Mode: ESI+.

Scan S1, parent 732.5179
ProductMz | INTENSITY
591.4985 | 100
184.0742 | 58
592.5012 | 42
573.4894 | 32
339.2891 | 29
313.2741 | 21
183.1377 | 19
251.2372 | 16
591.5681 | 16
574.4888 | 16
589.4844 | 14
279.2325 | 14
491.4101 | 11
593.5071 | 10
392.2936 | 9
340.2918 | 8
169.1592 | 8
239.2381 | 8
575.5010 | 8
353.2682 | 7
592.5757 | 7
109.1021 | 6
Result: Ion formula C39H75NO9P+; adduct and structure open. Class: Glycerophospholipids. Estimated probability 0.97. Observed at 10.0 min.
Annotated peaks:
- 109.1021: C8H13+
- 169.1592: C11H21O+
- 183.1377: C11H19O2+
- 251.2372: C17H31O+
- 279.2325: C18H31O2+
- 313.2741: C19H37O3+
- 339.2891: C21H39O3+
- 353.2682: C21H37O4+
- 491.4101: C31H55O4+
- 573.4894: C37H65O4+
- 589.4844: C37H65O5+
- 591.4985: C37H67O5+

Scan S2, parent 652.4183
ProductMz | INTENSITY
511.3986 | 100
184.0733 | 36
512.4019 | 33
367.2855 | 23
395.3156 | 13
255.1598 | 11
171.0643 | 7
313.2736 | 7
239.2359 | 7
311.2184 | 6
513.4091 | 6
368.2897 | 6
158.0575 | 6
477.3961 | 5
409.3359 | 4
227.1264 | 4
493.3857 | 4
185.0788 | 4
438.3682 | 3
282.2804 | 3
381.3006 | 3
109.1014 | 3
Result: Ion formula C32H63NO10P+; adduct and structure open. Class: Glycerophospholipids. Estimated probability 0.93. Observed at 8.1 min.
Annotated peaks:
- 158.0575: C3H13NO4P+
- 171.0643: C8H11O4+
- 255.1598: C14H23O4+
- 313.2736: C19H37O3+
- 367.2855: C22H39O4+
- 395.3156: C24H43O4+
- 511.3986: C30H55O6+

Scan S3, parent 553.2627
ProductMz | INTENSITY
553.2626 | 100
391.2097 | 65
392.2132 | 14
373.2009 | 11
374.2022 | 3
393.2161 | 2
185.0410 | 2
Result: Ion C26H42NaO11+, likely [M+Na]+ of C26H42O11; structure open. Estimated probability 0.99. Observed at 3.9 min.
Annotated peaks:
- 391.2097: C20H32NaO6+
- 553.2626: precursor

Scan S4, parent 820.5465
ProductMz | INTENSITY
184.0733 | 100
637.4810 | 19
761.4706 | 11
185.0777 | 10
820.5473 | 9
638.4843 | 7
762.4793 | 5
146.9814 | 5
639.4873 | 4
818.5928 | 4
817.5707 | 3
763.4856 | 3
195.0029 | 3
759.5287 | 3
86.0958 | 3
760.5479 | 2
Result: Ion formula C44H80NNaO9P+; adduct and structure open. Class: Glycerophospholipids. Estimated probability 0.94. Observed at 10.0 min.
Annotated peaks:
- 146.9814: C2H5NaO4P+
- 761.4706: C41H71NaO9P+
- 820.5473: precursor

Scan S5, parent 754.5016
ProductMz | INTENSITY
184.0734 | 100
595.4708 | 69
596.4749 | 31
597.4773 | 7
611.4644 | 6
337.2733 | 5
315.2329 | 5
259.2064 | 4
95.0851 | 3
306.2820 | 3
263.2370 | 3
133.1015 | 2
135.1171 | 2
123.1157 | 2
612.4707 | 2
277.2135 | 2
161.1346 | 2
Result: Ion formula C41H73NO9P+; adduct and structure open. Class: Glycerophospholipids. Estimated probability 0.92. Observed at 8.9 min.
Annotated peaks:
- 259.2064: C18H27O+
- 315.2329: C21H31O2+
- 337.2733: C21H37O3+
- 611.4644: C32H68O8P+

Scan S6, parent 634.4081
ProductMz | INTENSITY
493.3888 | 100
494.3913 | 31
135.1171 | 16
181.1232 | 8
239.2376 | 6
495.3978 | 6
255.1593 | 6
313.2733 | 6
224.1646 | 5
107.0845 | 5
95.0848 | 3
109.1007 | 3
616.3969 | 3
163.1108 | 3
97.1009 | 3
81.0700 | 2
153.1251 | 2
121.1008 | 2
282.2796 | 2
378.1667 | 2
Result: Ion formula C32H61NO9P+; adduct and structure open. Class: Glycerophospholipids. Estimated probability 1.00. Observed at 8.2 min.
Annotated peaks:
- 107.0845: C8H11+
- 135.1171: C10H15+
- 181.1232: C11H17O2+
- 224.1646: C13H22NO2+
- 239.2376: C16H31O+
- 255.1593: C14H23O4+
- 313.2733: C19H37O3+
- 493.3888: C30H53O5+
- 495.3978: C30H56O3P+

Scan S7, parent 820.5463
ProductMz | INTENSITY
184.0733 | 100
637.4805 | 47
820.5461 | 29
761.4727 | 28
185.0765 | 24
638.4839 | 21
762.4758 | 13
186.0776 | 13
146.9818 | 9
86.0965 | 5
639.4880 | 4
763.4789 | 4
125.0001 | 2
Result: Ion formula C44H80NNaO9P+; adduct and structure open. Class: Glycerophospholipids. Estimated probability 0.94. Observed at 9.3 min.
Annotated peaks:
- 86.0965: C5H12N+
- 146.9818: C2H5NaO4P+
- 761.4727: C41H71NaO9P+
- 820.5461: precursor

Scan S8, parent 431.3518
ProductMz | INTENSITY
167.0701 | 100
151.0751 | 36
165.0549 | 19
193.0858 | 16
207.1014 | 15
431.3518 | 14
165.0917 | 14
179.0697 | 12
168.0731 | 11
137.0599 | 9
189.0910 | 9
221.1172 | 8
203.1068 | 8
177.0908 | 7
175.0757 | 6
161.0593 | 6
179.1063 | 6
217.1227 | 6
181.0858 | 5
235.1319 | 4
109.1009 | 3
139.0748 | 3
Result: Best ion formula, uncertain: C28H47O3+. Estimated probability 0.72. Observed at 10.8 min.
Annotated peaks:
- 137.0599: C8H9O2+
- 151.0751: C9H11O2+
- 161.0593: C10H9O2+
- 165.0549: C9H9O3+
- 165.0917: C10H13O2+
- 167.0701: C9H11O3+
- 175.0757: C11H11O2+
- 177.0908: C11H13O2+
- 179.0697: C10H11O3+
- 179.1063: C11H15O2+
- 181.0858: C10H13O3+
- 189.0910: C12H13O2+
- 193.0858: C11H13O3+
- 203.1068: C13H15O2+
- 207.1014: C12H15O3+
- 217.1227: C14H17O2+
- 221.1172: C13H17O3+
- 235.1319: C14H19O3+
- 431.3518: precursor

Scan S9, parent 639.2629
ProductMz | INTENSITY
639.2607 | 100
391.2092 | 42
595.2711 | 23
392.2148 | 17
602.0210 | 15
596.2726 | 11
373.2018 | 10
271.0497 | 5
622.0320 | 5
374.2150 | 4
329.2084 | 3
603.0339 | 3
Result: Ion C29H44NaO14+, likely [M+Na]+ of C29H44O14; structure open. Estimated probability 0.91. Observed at 4.1 min.
Annotated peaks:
- 329.2084: C19H30NaO3+
- 373.2018: C22H29O5+
- 391.2092: C20H32NaO6+
- 595.2711: C28H44NaO12+
- 639.2607: precursor

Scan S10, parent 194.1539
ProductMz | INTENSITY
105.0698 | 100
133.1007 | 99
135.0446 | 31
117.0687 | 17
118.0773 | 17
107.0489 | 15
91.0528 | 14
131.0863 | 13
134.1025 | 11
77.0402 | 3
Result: Ion formula C12H20NO+; adduct and structure open. Estimated probability 1.00. Observed at 3.9 min.
Annotated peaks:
- 105.0698: C8H9+
- 107.0489: C7H7O+
- 118.0773: C9H10+•
- 131.0863: C10H11+
- 133.1007: C10H13+

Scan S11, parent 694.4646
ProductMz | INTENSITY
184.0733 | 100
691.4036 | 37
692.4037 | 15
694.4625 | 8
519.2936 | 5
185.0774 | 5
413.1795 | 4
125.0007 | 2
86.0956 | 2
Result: Ion formula C35H69NO10P+; adduct and structure open. Class: Glycerophospholipids. Estimated probability 0.99. Observed at 8.0 min.

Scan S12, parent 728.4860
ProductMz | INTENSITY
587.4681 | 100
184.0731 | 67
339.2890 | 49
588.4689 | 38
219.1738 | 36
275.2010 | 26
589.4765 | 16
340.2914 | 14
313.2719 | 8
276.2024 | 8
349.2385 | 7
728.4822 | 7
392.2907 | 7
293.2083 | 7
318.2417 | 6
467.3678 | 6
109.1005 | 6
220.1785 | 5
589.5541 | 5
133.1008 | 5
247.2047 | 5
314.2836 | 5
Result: Ion formula C39H71NO9P+; adduct and structure open. Class: Glycerophospholipids. Estimated probability 0.97. Observed at 9.3 min.
Annotated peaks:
- 109.1005: C8H13+
- 133.1008: C10H13+
- 219.1738: C15H23O+
- 247.2047: C17H27O+
- 275.2010: C18H27O2+
- 314.2836: C22H36N+
- 318.2417: C20H32NO2+
- 339.2890: C21H39O3+
- 349.2385: C21H33O4+
- 587.4681: C37H63O5+
- 589.4765: C37H66O3P+
- 728.4822: precursor

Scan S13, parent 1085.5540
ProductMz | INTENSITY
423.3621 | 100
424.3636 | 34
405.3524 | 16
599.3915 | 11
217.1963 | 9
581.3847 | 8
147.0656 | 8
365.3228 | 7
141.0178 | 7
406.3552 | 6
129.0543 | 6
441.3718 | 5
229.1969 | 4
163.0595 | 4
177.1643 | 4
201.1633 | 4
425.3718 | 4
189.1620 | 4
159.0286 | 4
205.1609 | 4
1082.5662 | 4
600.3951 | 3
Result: Ion formula C54H85O22+; adduct and structure open. Class: Prenol lipids. Estimated probability 0.99. Observed at 6.0 min.
Annotated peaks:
- 129.0543: C6H9O3+
- 141.0178: C6H5O4+
- 147.0656: C6H11O4+
- 163.0595: C6H11O5+
- 177.1643: C13H21+
- 201.1633: C15H21+
- 405.3524: C30H45+
- 423.3621: C30H47O+
- 441.3718: C30H49O2+
Candidates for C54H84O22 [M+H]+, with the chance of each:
- CC1=C(O)C(=O)CC(OC2CC(C)(C)CC3C4=CCC5C6(C)CCC(OC7OC(C(=O)O)C(O)C(O)C7OC7OC(CO)C(O)C(O)C7OC7OC(CO)C(O)C(O)C7O)C(C)(CO)C6CCC5(C)C4(C)CCC23C)O1: 0.11
- none of these: 0.89

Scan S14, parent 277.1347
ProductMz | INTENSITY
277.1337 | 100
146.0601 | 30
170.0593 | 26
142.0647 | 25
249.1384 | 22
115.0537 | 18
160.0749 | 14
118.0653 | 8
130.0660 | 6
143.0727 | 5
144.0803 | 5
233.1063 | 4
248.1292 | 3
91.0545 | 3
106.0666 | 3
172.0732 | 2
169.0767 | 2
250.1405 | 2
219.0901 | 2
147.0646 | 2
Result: Ion formula C18H17N2O+; adduct and structure open. Estimated probability 1.00. Observed at 6.7 min.
Annotated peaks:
- 91.0545: C7H7+
- 115.0537: C9H7+
- 118.0653: C8H8N+
- 130.0660: C9H8N+
- 142.0647: C10H8N+
- 143.0727: C10H9N+•
- 144.0803: C10H10N+
- 146.0601: C9H8NO+
- 160.0749: C10H10NO+
- 169.0767: C11H9N2+
- 170.0593: C11H8NO+
- 249.1384: C17H17N2+
- 277.1337: precursor

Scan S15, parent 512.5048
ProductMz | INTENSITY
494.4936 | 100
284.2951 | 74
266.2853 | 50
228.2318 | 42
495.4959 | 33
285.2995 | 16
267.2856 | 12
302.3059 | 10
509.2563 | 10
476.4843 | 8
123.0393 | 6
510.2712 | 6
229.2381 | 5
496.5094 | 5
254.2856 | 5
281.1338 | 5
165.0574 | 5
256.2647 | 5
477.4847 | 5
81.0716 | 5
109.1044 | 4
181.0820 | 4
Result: Level 3: C32H65NO3 | [M+H]+ | Cer 32:0;O2 or isomer. Compound class: ceramide. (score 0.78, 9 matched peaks). Observed at 11.1 min.
Annotated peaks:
- 228.2318: C14H30NO+
- 266.2853: C18H36N+
- 284.2951: C18H38NO+
- 302.3059: C18H40NO2+
- 476.4843: C32H62NO+
- 494.4936: C32H64NO2+

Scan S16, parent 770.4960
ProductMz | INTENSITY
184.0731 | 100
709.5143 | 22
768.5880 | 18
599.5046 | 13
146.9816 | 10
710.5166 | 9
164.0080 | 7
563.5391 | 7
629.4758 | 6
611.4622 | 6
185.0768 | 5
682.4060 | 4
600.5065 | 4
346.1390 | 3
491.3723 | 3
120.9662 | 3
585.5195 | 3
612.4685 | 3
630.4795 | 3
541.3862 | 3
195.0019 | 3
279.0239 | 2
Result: Ion formula C39H74NNaO10P+; adduct and structure open. Class: Glycerophospholipids. Another ion of the same compound would help confirm this. Estimated probability 0.97. Observed at 9.5 min.
Annotated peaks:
- 146.9816: C2H5NaO4P+
- 164.0080: C2H8NNaO4P+
- 682.4060: C34H62NNaO9P+

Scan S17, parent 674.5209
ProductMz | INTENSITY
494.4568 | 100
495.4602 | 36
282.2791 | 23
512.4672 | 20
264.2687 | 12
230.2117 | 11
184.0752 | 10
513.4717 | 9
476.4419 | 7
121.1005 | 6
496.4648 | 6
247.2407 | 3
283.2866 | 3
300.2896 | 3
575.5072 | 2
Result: Ion C37H72NO9+, likely [M+H]+ of C37H71NO9; structure open. Class: Sphingolipids. Estimated probability 0.98. Observed at 9.4 min.
Annotated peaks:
- 121.1005: C9H13+
- 230.2117: C13H28NO2+
- 264.2687: C18H34N+
- 282.2791: C18H36NO+
- 494.4568: C31H60NO3+
- 512.4672: C31H62NO4+

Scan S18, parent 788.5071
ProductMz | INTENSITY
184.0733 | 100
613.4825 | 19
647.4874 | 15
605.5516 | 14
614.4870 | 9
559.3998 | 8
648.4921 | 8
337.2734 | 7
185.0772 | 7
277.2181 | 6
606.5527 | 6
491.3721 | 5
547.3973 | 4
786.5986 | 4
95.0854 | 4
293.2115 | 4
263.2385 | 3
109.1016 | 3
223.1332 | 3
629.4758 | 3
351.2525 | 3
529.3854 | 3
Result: Ion formula C41H75NO11P+; adduct and structure open. Class: Glycerophospholipids. Estimated probability 0.91. Observed at 8.7 min.
Annotated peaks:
- 95.0854: C7H11+
- 337.2734: C21H37O3+
- 491.3721: C30H51O5+
- 559.3998: C34H55O6+
- 605.5516: C39H73O4+
- 647.4874: C39H67O7+

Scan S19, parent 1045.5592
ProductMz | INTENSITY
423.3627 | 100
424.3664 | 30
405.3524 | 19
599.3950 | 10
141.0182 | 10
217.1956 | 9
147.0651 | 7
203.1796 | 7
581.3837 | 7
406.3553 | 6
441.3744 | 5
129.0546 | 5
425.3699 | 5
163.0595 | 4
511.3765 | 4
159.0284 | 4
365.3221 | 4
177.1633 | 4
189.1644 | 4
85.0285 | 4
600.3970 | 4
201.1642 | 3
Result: Ion C52H85O21+, likely [M+H]+ of C52H84O21; structure open. Estimated probability 0.95. Observed at 5.8 min.
Annotated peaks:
- 129.0546: C6H9O3+
- 141.0182: C6H5O4+
- 147.0651: C6H11O4+
- 159.0284: C6H7O5+
- 163.0595: C6H11O5+
- 177.1633: C13H21+
- 203.1796: C15H23+
- 217.1956: C16H25+
- 405.3524: C30H45+
- 423.3627: C30H47O+
- 441.3744: C30H49O2+
- 511.3765: C33H51O4+
- 581.3837: C36H53O6+
- 599.3950: C36H55O7+
Candidates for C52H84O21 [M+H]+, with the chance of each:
- CC1OC(OC2C(OC3C(OC4CCC5(C)C(CCC6(C)C5CC=C5C7CC(C)(C)CC(OC8OCC(O)C(O)C8O)C7(C)CCC56C)C4(C)CO)OC(C(=O)O)C(O)C3O)OCC(O)C2O)C(O)C(O)C1O: 0.18
- none of these: 0.82

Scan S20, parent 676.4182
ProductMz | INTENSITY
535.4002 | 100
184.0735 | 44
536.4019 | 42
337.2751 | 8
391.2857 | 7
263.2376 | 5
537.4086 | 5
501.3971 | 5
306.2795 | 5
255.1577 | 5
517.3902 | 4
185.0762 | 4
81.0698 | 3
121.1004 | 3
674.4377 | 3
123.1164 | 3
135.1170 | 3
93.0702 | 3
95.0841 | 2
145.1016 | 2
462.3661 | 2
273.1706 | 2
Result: Ion formula C34H63NO10P+; adduct and structure open. Class: Glycerophospholipids. Estimated probability 0.96. Observed at 7.9 min.
Annotated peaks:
- 263.2376: C18H31O+
- 306.2795: C20H36NO+
- 391.2857: C24H39O4+
- 517.3902: C32H53O5+
- 535.4002: C32H55O6+
- 537.4086: C32H58O4P+

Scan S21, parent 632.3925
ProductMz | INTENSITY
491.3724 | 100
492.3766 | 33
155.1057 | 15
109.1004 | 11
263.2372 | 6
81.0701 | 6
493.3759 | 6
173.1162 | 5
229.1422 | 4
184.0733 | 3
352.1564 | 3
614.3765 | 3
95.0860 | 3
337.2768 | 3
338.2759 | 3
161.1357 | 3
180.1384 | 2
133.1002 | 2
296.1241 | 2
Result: Ion formula C32H59NO9P+; adduct and structure open. Class: Glycerophospholipids. Estimated probability 0.97. Observed at 7.7 min.
Annotated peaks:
- 81.0701: C6H9+
- 109.1004: C8H13+
- 155.1057: C9H15O2+
- 263.2372: C18H31O+
- 491.3724: C30H51O5+

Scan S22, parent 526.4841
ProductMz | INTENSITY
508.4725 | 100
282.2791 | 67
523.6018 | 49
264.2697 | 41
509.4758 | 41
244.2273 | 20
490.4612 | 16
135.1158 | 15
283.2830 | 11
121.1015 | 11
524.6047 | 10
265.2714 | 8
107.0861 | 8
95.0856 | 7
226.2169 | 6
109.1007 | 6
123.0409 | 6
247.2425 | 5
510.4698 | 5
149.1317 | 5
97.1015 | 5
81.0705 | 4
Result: Ion formula C32H64NO4+; adduct and structure open. Class: Sphingolipids. Estimated probability 1.00. Observed at 10.4 min.
Annotated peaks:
- 95.0856: C7H11+
- 97.1015: C7H13+
- 107.0861: C8H11+
- 109.1007: C8H13+
- 121.1015: C9H13+
- 149.1317: C11H17+
- 226.2169: C14H28NO+
- 244.2273: C14H30NO2+
- 247.2425: C18H31+
- 282.2791: C18H36NO+
- 490.4612: C32H60NO2+
- 508.4725: C32H62NO3+

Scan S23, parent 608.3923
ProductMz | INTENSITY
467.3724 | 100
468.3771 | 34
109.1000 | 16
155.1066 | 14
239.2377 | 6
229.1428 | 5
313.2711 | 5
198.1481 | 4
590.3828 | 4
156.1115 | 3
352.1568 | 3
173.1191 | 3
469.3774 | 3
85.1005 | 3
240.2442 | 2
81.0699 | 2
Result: Ion formula C30H59NO9P+; adduct and structure open. Class: Glycerophospholipids. Estimated probability 1.00. Observed at 8.0 min.
Annotated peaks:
- 155.1066: C9H15O2+
- 198.1481: C11H20NO2+
- 229.1428: C12H21O4+
- 239.2377: C16H31O+
- 467.3724: C28H51O5+

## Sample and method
Source given for the study: food metagenome
Mass spectrometer: maXis
Sample metadata: method: C18 RP-UHPLC, Bruker maXis Impact Q-TOF, positive mode LC-MS/MS; material: food and beverage; extract: ethanol
Project: Global Foodomics dataset 3500
